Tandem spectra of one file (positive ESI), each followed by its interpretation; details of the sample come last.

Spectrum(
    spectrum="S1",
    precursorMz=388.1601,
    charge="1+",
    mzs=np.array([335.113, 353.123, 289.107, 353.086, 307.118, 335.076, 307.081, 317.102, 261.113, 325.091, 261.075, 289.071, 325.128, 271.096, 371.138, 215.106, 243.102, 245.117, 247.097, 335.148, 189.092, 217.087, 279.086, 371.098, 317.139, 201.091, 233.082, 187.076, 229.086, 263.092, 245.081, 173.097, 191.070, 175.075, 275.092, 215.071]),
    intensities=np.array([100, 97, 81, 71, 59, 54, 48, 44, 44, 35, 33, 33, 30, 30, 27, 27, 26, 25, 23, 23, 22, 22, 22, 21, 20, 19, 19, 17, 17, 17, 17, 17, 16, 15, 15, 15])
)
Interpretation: Likely formula C17H22O9 ([M+NH4]+, ion C17H26NO9+). Observed at 145 s.
Peak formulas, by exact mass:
- m/z 173.097 C12H13O+
- m/z 175.075 C11H11O2+
- m/z 187.076 C12H11O2+
- m/z 189.092 C12H13O2+
- m/z 191.070 C11H11O3+
- m/z 201.091 C13H13O2+
- m/z 215.106 C14H15O2+
- m/z 229.086 C14H13O3+
- m/z 243.102 C15H15O3+
- m/z 245.081 C14H13O4+
- m/z 245.117 C15H17O3+
- m/z 247.097 C14H15O4+
- m/z 261.075 C14H13O5+
- m/z 261.113 C15H17O4+
- m/z 263.092 C14H15O5+
- m/z 271.096 C16H15O4+
- m/z 275.092 C15H15O5+
- m/z 279.086 C14H15O6+
- m/z 289.071 C15H13O6+ (loss of C2H13NO3)
- m/z 289.107 C16H17O5+ (loss of CH9NO4)
- m/z 307.081 C15H15O7+ (loss of C2H11NO2)
- m/z 307.118 C16H19O6+ (loss of CH7NO3)
- m/z 317.102 C17H17O6+ (loss of H9NO3)
- m/z 325.128 C16H21O7+ (loss of CH5NO2)
- m/z 335.113 C17H19O7+ (loss of 2 H2O + NH3)
- m/z 353.123 C17H21O8+ (loss of H2O + NH3)

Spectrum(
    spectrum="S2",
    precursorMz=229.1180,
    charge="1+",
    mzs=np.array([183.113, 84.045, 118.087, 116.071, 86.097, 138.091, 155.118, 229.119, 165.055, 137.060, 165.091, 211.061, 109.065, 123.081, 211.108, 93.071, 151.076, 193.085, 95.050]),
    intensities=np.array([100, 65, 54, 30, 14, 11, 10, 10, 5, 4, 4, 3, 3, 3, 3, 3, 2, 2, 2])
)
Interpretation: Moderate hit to Pyroglutamylvaline, CC(C)C(NC(=O)C1CCC(=O)N1)C(=O)O; C10H16N2O4 as [M+H]+. The formula is firmer than the structure. Observed at 148 s.
Peak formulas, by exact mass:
- m/z 84.045 C4H6NO+
- m/z 86.097 C5H12N+
- m/z 116.071 C5H10NO2+
- m/z 118.087 C5H12NO2+
- m/z 138.091 C8H12NO+ (loss of C2H5NO3)
- m/z 155.118 C8H15N2O+ (loss of C2H2O3)
- m/z 183.113 C9H15N2O2+ (loss of CH2O2)
- m/z 211.108 C10H15N2O3+ (loss of H2O)
- m/z 229.119 C10H17N2O4+ precursor

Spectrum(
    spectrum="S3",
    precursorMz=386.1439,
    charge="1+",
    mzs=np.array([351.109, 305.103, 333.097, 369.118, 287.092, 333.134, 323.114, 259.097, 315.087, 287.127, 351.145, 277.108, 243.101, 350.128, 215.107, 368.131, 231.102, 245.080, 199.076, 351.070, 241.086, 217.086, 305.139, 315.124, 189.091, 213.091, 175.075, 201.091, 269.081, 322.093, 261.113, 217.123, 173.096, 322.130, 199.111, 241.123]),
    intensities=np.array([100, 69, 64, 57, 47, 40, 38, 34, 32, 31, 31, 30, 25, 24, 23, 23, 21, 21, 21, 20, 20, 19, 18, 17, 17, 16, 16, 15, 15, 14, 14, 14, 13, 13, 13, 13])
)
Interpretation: Likely formula C17H20O9 ([M+NH4]+, ion C17H24NO9+). Observed at 148 s.
Peak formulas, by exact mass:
- m/z 173.096 C12H13O+
- m/z 175.075 C11H11O2+
- m/z 189.091 C12H13O2+
- m/z 199.076 C13H11O2+
- m/z 199.111 C14H15O+
- m/z 201.091 C13H13O2+
- m/z 213.091 C14H13O2+
- m/z 215.107 C14H15O2+
- m/z 217.086 C13H13O3+
- m/z 217.123 C14H17O2+
- m/z 231.102 C14H15O3+
- m/z 241.086 C15H13O3+
- m/z 241.123 C16H17O2+
- m/z 243.101 C15H15O3+
- m/z 259.097 C15H15O4+
- m/z 261.113 C15H17O4+
- m/z 269.081 C16H13O4+
- m/z 277.108 C15H17O5+
- m/z 287.092 C16H15O5+ (loss of CH9NO4)
- m/z 305.103 C16H17O6+ (loss of CH7NO3)
- m/z 315.087 C17H15O6+ (loss of H9NO3)
- m/z 322.093 C15H16NO7+ (loss of C2H8O2)
- m/z 323.114 C16H19O7+ (loss of CH5NO2)
- m/z 333.097 C17H17O7+ (loss of 2 H2O + NH3)
- m/z 351.109 C17H19O8+ (loss of H2O + NH3)
- m/z 369.118 C17H21O9+ (loss of NH3)

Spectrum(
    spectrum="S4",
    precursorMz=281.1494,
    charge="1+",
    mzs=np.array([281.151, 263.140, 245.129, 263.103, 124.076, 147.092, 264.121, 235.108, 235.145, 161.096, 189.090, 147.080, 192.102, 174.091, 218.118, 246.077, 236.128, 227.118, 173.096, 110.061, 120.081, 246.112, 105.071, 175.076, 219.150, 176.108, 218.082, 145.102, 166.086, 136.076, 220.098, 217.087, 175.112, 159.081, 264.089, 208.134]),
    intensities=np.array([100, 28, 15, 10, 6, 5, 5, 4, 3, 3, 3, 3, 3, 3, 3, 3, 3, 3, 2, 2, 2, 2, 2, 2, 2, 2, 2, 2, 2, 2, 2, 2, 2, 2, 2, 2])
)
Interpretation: The ion is C14H21N2O4+. Observed at 151 s.
Peak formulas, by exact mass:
- m/z 105.071 C8H9+
- m/z 110.061 C6H8NO+
- m/z 120.081 C8H10N+
- m/z 124.076 C7H10NO+
- m/z 136.076 C8H10NO+
- m/z 145.102 C11H13+
- m/z 147.080 C10H11O+
- m/z 147.092 C9H11N2+
- m/z 159.081 C11H11O+
- m/z 161.096 C11H13O+
- m/z 166.086 C9H12NO2+
- m/z 173.096 C12H13O+
- m/z 174.091 C11H12NO+
- m/z 175.076 C11H11O2+
- m/z 175.112 C12H15O+
- m/z 176.108 C11H14NO+
- m/z 192.102 C11H14NO2+ (loss of C3H7NO2)
- m/z 208.134 C12H18NO2+ (loss of C2H3NO2)
- m/z 217.087 C13H13O3+ (loss of CH8N2O)
- m/z 218.082 C12H12NO3+ (loss of C2H9NO)
- m/z 218.118 C13H16NO2+ (loss of CH5NO2)
- m/z 219.150 C13H19N2O+ (loss of CH2O3)
- m/z 220.098 C12H14NO3+ (loss of C2H7NO)
- m/z 227.118 C14H15N2O+ (loss of 3 H2O)
- m/z 235.108 C12H15N2O3+ (loss of C2H6O)
- m/z 235.145 C13H19N2O2+ (loss of CH2O2)
- m/z 236.128 C13H18NO3+ (loss of CH3NO)
- m/z 245.129 C14H17N2O2+ (loss of 2 H2O)
- m/z 246.112 C14H16NO3+ (loss of H2O + NH3)
- m/z 263.140 C14H19N2O3+ (loss of H2O)
- m/z 281.151 C14H21N2O4+ precursor

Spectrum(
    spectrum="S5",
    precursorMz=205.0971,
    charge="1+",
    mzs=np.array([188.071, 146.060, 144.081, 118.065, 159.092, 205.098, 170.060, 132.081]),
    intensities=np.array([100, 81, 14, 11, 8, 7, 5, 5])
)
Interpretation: Putatively Tryptophan (C11H12N2O2, [M+H]+): NC(Cc1c[nH]c2ccccc12)C(=O)O The isomer O=C(O)CNCc1c[nH]c2ccccc12 fits about as well. Observed at 156 s.
Peak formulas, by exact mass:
- m/z 118.065 C8H8N+ (loss of C3H5NO2)
- m/z 132.081 C9H10N+ (loss of C2H3NO2)
- m/z 144.081 C10H10N+ (loss of CH3NO2)
- m/z 146.060 C9H8NO+ (loss of C2H5NO)
- m/z 159.092 C10H11N2+ (loss of CH2O2)
- m/z 170.060 C11H8NO+ (loss of H2O + NH3)
- m/z 188.071 C11H10NO2+ (loss of NH3)
- m/z 205.098 C11H13N2O2+ precursor

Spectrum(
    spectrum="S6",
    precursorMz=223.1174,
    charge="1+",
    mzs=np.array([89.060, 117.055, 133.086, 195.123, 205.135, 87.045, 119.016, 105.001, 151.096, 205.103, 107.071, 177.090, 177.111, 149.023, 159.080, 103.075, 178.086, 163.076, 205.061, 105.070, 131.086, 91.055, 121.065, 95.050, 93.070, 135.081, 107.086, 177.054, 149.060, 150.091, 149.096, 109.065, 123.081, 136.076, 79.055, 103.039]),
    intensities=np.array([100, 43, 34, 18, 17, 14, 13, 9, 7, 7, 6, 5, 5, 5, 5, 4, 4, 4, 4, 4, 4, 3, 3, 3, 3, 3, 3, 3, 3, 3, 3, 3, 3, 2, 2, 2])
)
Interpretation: Likely formula C9H18O6 ([M+H]+, ion C9H19O6+). Observed at 161 s.
Candidates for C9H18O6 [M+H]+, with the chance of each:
- 2-[2-[2-(2-hydroxyethoxy)ethoxy]ethoxy]ethyl formate, O=COCCOCCOCCOCCO 23%
- 2-[2-(2-hydroxyethoxy)ethoxy]ethyl 2-hydroxypropanoate, CC(O)C(=O)OCCOCCOCCO 4%
- something else 73%
Peak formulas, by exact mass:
- m/z 87.045 C4H7O2+
- m/z 89.060 C4H9O2+
- m/z 103.075 C5H11O2+
- m/z 107.071 C4H11O3+
- m/z 117.055 C5H9O3+
- m/z 133.086 C6H13O3+ (loss of C3H6O3)
- m/z 151.096 C6H15O4+ (loss of C3H4O2)
- m/z 177.111 C8H17O4+ (loss of CH2O2)
- m/z 195.123 C8H19O5+ (loss of CO)

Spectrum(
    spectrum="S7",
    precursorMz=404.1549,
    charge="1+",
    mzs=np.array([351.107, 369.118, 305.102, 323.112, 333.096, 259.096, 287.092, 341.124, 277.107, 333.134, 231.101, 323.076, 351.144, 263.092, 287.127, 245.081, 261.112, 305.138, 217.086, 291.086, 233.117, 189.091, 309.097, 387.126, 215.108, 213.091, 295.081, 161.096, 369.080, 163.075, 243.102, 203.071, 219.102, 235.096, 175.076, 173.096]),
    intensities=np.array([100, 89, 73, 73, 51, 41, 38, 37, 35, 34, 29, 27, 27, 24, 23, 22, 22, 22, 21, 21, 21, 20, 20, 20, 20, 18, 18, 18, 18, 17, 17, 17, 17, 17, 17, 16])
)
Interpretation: Likely formula C17H22O10 ([M+NH4]+, ion C17H26NO10+). Observed at 161 s.
Peak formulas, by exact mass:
- m/z 161.096 C11H13O+
- m/z 163.075 C10H11O2+
- m/z 173.096 C12H13O+
- m/z 175.076 C11H11O2+
- m/z 189.091 C12H13O2+
- m/z 203.071 C12H11O3+
- m/z 213.091 C14H13O2+
- m/z 217.086 C13H13O3+
- m/z 219.102 C13H15O3+
- m/z 231.101 C14H15O3+
- m/z 233.117 C14H17O3+
- m/z 235.096 C13H15O4+
- m/z 243.102 C15H15O3+
- m/z 245.081 C14H13O4+
- m/z 259.096 C15H15O4+
- m/z 261.112 C15H17O4+
- m/z 263.092 C14H15O5+
- m/z 277.107 C15H17O5+
- m/z 287.092 C16H15O5+
- m/z 291.086 C15H15O6+
- m/z 295.081 C14H15O7+
- m/z 305.102 C16H17O6+ (loss of CH9NO4)
- m/z 309.097 C15H17O7+ (loss of C2H9NO3)
- m/z 323.076 C15H15O8+ (loss of C2H11NO2)
- m/z 323.112 C16H19O7+ (loss of CH7NO3)
- m/z 333.096 C17H17O7+ (loss of H9NO3)
- m/z 341.124 C16H21O8+ (loss of CH5NO2)
- m/z 351.107 C17H19O8+ (loss of 2 H2O + NH3)
- m/z 369.118 C17H21O9+ (loss of H2O + NH3)

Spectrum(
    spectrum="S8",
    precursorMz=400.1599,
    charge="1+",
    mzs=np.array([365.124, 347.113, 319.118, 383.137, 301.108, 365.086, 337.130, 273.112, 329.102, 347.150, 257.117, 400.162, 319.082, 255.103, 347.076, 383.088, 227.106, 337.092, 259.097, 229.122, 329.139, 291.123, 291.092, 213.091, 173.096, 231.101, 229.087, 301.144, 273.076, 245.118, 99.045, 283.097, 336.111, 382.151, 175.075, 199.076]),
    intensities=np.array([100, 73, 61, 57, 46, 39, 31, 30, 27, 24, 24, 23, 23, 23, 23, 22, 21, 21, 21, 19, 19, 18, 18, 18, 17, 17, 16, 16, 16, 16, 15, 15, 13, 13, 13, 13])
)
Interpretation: Likely formula C18H22O9 ([M+NH4]+, ion C18H26NO9+). Observed at 163 s.
Peak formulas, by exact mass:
- m/z 99.045 C5H7O2+
- m/z 173.096 C12H13O+
- m/z 175.075 C11H11O2+
- m/z 199.076 C13H11O2+
- m/z 213.091 C14H13O2+
- m/z 227.106 C15H15O2+
- m/z 229.122 C15H17O2+
- m/z 231.101 C14H15O3+
- m/z 245.118 C15H17O3+
- m/z 255.103 C16H15O3+
- m/z 257.117 C16H17O3+
- m/z 259.097 C15H15O4+
- m/z 273.076 C15H13O5+
- m/z 273.112 C16H17O4+
- m/z 283.097 C17H15O4+
- m/z 291.123 C16H19O5+
- m/z 301.108 C17H17O5+ (loss of CH9NO4)
- m/z 319.082 C16H15O7+ (loss of C2H11NO2)
- m/z 319.118 C17H19O6+ (loss of CH7NO3)
- m/z 329.102 C18H17O6+ (loss of H9NO3)
- m/z 337.092 C16H17O8+ (loss of C2H9NO)
- m/z 347.113 C18H19O7+ (loss of 2 H2O + NH3)
- m/z 365.124 C18H21O8+ (loss of H2O + NH3)
- m/z 382.151 C18H24NO8+ (loss of H2O)
- m/z 400.162 C18H26NO9+ precursor

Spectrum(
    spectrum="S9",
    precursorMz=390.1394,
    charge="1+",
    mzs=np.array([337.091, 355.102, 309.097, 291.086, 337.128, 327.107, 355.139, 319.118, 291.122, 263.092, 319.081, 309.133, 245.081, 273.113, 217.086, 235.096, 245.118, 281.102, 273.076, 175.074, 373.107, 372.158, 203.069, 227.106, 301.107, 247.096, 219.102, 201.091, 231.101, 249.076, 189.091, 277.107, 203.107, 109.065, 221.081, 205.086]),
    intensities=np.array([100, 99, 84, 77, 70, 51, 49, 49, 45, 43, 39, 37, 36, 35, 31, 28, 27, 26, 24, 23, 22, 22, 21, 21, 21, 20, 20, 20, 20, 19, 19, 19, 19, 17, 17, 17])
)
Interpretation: Likely formula C16H20O10 ([M+NH4]+, ion C16H24NO10+). Observed at 166 s.
Peak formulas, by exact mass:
- m/z 109.065 C7H9O+
- m/z 189.091 C12H13O2+
- m/z 201.091 C13H13O2+
- m/z 203.107 C13H15O2+
- m/z 205.086 C12H13O3+
- m/z 217.086 C13H13O3+
- m/z 219.102 C13H15O3+
- m/z 221.081 C12H13O4+
- m/z 231.101 C14H15O3+
- m/z 235.096 C13H15O4+
- m/z 245.081 C14H13O4+
- m/z 245.118 C15H17O3+
- m/z 247.096 C14H15O4+
- m/z 249.076 C13H13O5+
- m/z 263.092 C14H15O5+
- m/z 273.076 C15H13O5+
- m/z 277.107 C15H17O5+
- m/z 281.102 C14H17O6+
- m/z 291.086 C15H15O6+ (loss of CH9NO4)
- m/z 309.097 C15H17O7+ (loss of CH7NO3)
- m/z 319.081 C16H15O7+ (loss of H9NO3)
- m/z 327.107 C15H19O8+ (loss of CH5NO2)
- m/z 337.091 C16H17O8+ (loss of 2 H2O + NH3)
- m/z 355.102 C16H19O9+ (loss of H2O + NH3)

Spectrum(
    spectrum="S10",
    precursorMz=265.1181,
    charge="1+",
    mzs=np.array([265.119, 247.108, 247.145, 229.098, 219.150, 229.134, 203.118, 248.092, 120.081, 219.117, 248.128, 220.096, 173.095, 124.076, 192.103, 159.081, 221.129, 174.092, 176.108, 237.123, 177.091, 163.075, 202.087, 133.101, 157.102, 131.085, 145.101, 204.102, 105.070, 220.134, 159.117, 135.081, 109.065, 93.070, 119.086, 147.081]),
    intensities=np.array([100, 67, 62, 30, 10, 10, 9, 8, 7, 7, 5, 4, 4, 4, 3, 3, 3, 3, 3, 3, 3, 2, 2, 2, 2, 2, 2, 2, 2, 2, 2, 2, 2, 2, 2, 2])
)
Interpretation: The ion is C13H17N2O4+. Observed at 167 s.
Peak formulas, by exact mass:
- m/z 120.081 C8H10N+
- m/z 124.076 C7H10NO+
- m/z 159.081 C11H11O+
- m/z 173.095 C12H13O+ (loss of CH4N2O3)
- m/z 174.092 C11H12NO+ (loss of C2H5NO3)
- m/z 176.108 C11H14NO+ (loss of C2H3NO3)
- m/z 177.091 C11H13O2+ (loss of C2H4N2O2)
- m/z 192.103 C11H14NO2+ (loss of C2H3NO2)
- m/z 203.118 C12H15N2O+ (loss of CH2O3)
- m/z 221.129 C12H17N2O2+ (loss of CO2)
- m/z 229.098 C13H13N2O2+ (loss of 2 H2O)
- m/z 237.123 C12H17N2O3+ (loss of CO)
- m/z 247.108 C13H15N2O3+ (loss of H2O)
- m/z 248.092 C13H14NO4+ (loss of NH3)
- m/z 265.119 C13H17N2O4+ precursor

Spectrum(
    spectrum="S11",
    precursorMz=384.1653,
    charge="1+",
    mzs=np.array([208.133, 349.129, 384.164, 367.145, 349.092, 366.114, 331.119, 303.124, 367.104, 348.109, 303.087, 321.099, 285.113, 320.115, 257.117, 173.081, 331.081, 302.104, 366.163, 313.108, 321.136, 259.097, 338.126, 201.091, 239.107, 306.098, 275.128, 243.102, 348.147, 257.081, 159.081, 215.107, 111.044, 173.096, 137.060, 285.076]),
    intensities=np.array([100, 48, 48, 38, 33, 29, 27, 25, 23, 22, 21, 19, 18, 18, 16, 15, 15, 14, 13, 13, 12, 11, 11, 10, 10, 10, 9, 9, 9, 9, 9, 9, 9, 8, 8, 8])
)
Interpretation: The ion is C18H26NO8+. This ion alone may not settle the call. Observed at 169 s.
Peak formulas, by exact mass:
- m/z 111.044 C6H7O2+
- m/z 137.060 C8H9O2+
- m/z 159.081 C11H11O+
- m/z 173.081 C8H13O4+
- m/z 173.096 C12H13O+
- m/z 201.091 C13H13O2+
- m/z 208.133 C12H18NO2+
- m/z 215.107 C14H15O2+
- m/z 239.107 C16H15O2+
- m/z 243.102 C15H15O3+
- m/z 257.081 C15H13O4+
- m/z 257.117 C16H17O3+
- m/z 259.097 C15H15O4+
- m/z 275.128 C16H19O4+
- m/z 285.076 C16H13O5+ (loss of C2H13NO3)
- m/z 285.113 C17H17O4+ (loss of CH9NO4)
- m/z 303.087 C16H15O6+ (loss of C2H11NO2)
- m/z 303.124 C17H19O5+ (loss of CH7NO3)
- m/z 306.098 C15H16NO6+ (loss of C3H10O2)
- m/z 313.108 C18H17O5+ (loss of H9NO3)
- m/z 331.119 C18H19O6+ (loss of 2 H2O + NH3)
- m/z 349.129 C18H21O7+ (loss of H2O + NH3)
- m/z 384.164 C18H26NO8+ precursor

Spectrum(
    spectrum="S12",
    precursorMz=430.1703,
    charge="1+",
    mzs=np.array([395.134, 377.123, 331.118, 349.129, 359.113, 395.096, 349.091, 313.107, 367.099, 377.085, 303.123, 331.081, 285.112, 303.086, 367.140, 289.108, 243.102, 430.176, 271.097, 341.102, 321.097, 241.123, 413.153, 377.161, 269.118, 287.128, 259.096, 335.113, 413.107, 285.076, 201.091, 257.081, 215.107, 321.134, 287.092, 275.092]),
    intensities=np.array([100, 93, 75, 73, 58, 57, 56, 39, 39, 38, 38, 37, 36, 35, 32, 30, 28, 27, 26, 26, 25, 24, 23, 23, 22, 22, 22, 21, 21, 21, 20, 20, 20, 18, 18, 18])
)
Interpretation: Likely formula C19H24O10 ([M+NH4]+, ion C19H28NO10+). Observed at 169 s.
Peak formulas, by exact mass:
- m/z 201.091 C13H13O2+
- m/z 215.107 C14H15O2+
- m/z 241.123 C16H17O2+
- m/z 269.118 C17H17O3+
- m/z 271.097 C16H15O4+
- m/z 285.076 C16H13O5+
- m/z 285.112 C17H17O4+
- m/z 287.092 C16H15O5+
- m/z 287.128 C17H19O4+
- m/z 289.108 C16H17O5+
- m/z 303.086 C16H15O6+
- m/z 303.123 C17H19O5+
- m/z 313.107 C18H17O5+
- m/z 321.097 C16H17O7+
- m/z 321.134 C17H21O6+
- m/z 331.081 C17H15O7+ (loss of C2H13NO3)
- m/z 331.118 C18H19O6+ (loss of CH9NO4)
- m/z 335.113 C17H19O7+ (loss of C2H9NO3)
- m/z 341.102 C19H17O6+ (loss of H11NO4)
- m/z 349.091 C17H17O8+ (loss of C2H11NO2)
- m/z 349.129 C18H21O7+ (loss of CH7NO3)
- m/z 359.113 C19H19O7+ (loss of H9NO3)
- m/z 367.140 C18H23O8+ (loss of CH5NO2)
- m/z 377.123 C19H21O8+ (loss of 2 H2O + NH3)
- m/z 395.134 C19H23O9+ (loss of H2O + NH3)
- m/z 430.176 C19H28NO10+ precursor

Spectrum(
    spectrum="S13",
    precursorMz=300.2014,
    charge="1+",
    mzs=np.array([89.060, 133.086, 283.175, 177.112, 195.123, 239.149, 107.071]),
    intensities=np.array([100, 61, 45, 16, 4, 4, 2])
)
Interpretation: Hexaethylene glycol, OCCOCCOCCOCCOCCOCCO; C12H26O7, [M+NH4]+. No standard was run. Observed at 170 s.
Candidates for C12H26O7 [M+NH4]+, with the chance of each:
- Hexaethylene glycol, OCCOCCOCCOCCOCCOCCO 95%
- something else 5%
Peak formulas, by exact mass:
- m/z 89.060 C4H9O2+ (*CCOCCO)
- m/z 133.086 C6H13O3+ (*CCOCCOCCO)
- m/z 283.175 C12H27O7+ (loss of NH3)

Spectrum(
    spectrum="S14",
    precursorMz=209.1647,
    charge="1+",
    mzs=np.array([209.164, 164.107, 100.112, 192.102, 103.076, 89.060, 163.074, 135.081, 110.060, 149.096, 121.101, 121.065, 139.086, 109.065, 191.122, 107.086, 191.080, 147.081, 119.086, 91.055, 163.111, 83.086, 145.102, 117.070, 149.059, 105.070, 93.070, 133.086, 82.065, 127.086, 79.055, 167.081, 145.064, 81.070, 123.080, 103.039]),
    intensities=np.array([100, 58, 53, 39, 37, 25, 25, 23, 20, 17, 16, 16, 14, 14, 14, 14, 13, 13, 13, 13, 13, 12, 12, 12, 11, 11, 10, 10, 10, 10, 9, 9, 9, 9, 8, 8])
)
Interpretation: The ion is C12H21N2O+. Observed at 171 s.
Peak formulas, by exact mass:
- m/z 79.055 C6H7+
- m/z 81.070 C6H9+
- m/z 82.065 C5H8N+
- m/z 83.086 C6H11+
- m/z 91.055 C7H7+
- m/z 93.070 C7H9+
- m/z 100.112 C6H14N+
- m/z 105.070 C8H9+
- m/z 107.086 C8H11+
- m/z 109.065 C7H9O+
- m/z 110.060 C6H8NO+ (loss of C6H13N)
- m/z 117.070 C9H9+ (loss of C3H12N2O)
- m/z 119.086 C9H11+ (loss of C3H10N2O)
- m/z 121.065 C8H9O+ (loss of C4H12N2)
- m/z 121.101 C9H13+ (loss of C3H8N2O)
- m/z 123.080 C8H11O+ (loss of C4H10N2)
- m/z 127.086 C6H11N2O+ (loss of C6H10)
- m/z 135.081 C9H11O+ (loss of C3H10N2)
- m/z 139.086 C7H11N2O+ (loss of C5H10)
- m/z 145.102 C11H13+ (loss of CH8N2O)
- m/z 149.096 C10H13O+ (loss of C2H8N2)
- m/z 163.111 C11H15O+ (loss of CH6N2)
- m/z 164.107 C10H14NO+ (loss of C2H7N)
- m/z 209.164 C12H21N2O+ precursor

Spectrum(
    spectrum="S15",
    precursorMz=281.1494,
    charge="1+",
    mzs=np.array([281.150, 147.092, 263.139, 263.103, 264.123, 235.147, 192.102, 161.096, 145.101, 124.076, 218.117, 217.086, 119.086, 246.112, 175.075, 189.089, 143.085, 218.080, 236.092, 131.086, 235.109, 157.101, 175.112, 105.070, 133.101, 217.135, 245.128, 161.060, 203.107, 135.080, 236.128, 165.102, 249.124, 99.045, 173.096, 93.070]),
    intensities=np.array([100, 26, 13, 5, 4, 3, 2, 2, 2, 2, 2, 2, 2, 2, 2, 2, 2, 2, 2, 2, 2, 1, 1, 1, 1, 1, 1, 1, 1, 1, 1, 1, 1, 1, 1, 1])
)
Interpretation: The ion is C14H21N2O4+. Observed at 174 s.
Peak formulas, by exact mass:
- m/z 93.070 C7H9+
- m/z 99.045 C5H7O2+
- m/z 105.070 C8H9+
- m/z 119.086 C9H11+
- m/z 124.076 C7H10NO+
- m/z 131.086 C10H11+
- m/z 133.101 C10H13+
- m/z 135.080 C9H11O+
- m/z 143.085 C11H11+
- m/z 145.101 C11H13+
- m/z 147.092 C9H11N2+
- m/z 157.101 C12H13+
- m/z 161.060 C10H9O2+
- m/z 161.096 C11H13O+
- m/z 165.102 C9H13N2O+
- m/z 173.096 C12H13O+
- m/z 175.075 C11H11O2+
- m/z 175.112 C12H15O+
- m/z 192.102 C11H14NO2+ (loss of C3H7NO2)
- m/z 203.107 C13H15O2+ (loss of CH6N2O2)
- m/z 217.086 C13H13O3+ (loss of CH8N2O)
- m/z 236.092 C12H14NO4+ (loss of C2H7N)
- m/z 236.128 C13H18NO3+ (loss of CH3NO)
- m/z 245.128 C14H17N2O2+ (loss of 2 H2O)
- m/z 246.112 C14H16NO3+ (loss of H2O + NH3)
- m/z 249.124 C13H17N2O3+ (loss of CH4O)
- m/z 263.139 C14H19N2O3+ (loss of H2O)
- m/z 264.123 C14H18NO4+ (loss of NH3)
- m/z 281.150 C14H21N2O4+ precursor

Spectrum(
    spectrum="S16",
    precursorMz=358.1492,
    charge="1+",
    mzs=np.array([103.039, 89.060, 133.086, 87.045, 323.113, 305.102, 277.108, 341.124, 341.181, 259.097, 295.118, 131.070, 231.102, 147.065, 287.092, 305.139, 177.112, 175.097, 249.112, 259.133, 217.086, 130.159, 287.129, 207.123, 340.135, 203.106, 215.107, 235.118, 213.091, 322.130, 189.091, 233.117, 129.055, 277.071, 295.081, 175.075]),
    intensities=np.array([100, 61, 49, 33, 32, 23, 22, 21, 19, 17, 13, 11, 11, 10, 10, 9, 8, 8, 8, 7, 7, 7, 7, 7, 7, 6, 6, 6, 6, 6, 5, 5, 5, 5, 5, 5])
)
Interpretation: The ion is C16H24NO8+. Observed at 177 s.
Peak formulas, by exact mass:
- m/z 87.045 C4H7O2+
- m/z 89.060 C4H9O2+
- m/z 103.039 C4H7O3+
- m/z 129.055 C6H9O3+
- m/z 131.070 C6H11O3+
- m/z 133.086 C6H13O3+
- m/z 147.065 C6H11O4+
- m/z 175.075 C11H11O2+
- m/z 175.097 C8H15O4+
- m/z 177.112 C8H17O4+
- m/z 189.091 C12H13O2+
- m/z 203.106 C13H15O2+
- m/z 207.123 C9H19O5+
- m/z 213.091 C14H13O2+
- m/z 215.107 C14H15O2+
- m/z 217.086 C13H13O3+
- m/z 231.102 C14H15O3+
- m/z 233.117 C14H17O3+
- m/z 235.118 C10H19O6+
- m/z 249.112 C14H17O4+
- m/z 259.097 C15H15O4+ (loss of CH9NO4)
- m/z 277.071 C14H13O6+ (loss of C2H11NO2)
- m/z 277.108 C15H17O5+ (loss of CH7NO3)
- m/z 287.092 C16H15O5+ (loss of H9NO3)
- m/z 295.081 C14H15O7+ (loss of C2H9NO)
- m/z 295.118 C15H19O6+ (loss of CH5NO2)
- m/z 305.102 C16H17O6+ (loss of 2 H2O + NH3)
- m/z 323.113 C16H19O7+ (loss of H2O + NH3)
- m/z 341.124 C16H21O8+ (loss of NH3)

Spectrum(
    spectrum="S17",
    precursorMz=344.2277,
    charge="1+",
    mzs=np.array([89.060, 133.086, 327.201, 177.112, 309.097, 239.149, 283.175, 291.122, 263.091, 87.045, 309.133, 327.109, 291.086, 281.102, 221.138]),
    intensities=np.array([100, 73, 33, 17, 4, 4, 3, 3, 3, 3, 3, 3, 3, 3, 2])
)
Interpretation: heptaethylene glycol, OCCOCCOCCOCCOCCOCCOCCO; C14H30O8, [M+NH4]+. No standard was run. Observed at 178 s.
Candidates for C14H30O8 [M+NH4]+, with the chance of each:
- heptaethylene glycol, OCCOCCOCCOCCOCCOCCOCCO 95%
- something else 5%
Peak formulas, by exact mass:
- m/z 89.060 C4H9O2+ (*CCOCCO)
- m/z 133.086 C6H13O3+ (*CCOCCOCCO)
- m/z 177.112 C8H17O4+ (*CCOCCOCCOCCO)
- m/z 327.201 C14H31O8+ (loss of NH3)

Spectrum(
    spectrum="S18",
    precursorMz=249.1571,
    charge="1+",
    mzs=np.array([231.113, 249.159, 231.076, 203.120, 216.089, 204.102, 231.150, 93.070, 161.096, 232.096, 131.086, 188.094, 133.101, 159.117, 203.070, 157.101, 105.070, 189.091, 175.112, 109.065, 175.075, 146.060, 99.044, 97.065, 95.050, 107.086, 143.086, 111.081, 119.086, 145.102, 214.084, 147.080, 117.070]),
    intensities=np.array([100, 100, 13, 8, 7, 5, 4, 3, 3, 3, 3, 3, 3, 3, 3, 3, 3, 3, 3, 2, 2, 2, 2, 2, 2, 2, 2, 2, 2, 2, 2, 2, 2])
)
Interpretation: Unknown. Observed at 179 s.

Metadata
Source given for the study: environmental samples
Instrument: Q Exactive
Setting: reef
Depth (m): 10
Extract: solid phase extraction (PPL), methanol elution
Material: seawater dissolved organic matter
Method: C18 reverse phase, Q Exactive
Title: DOM samples from Aruba 2019
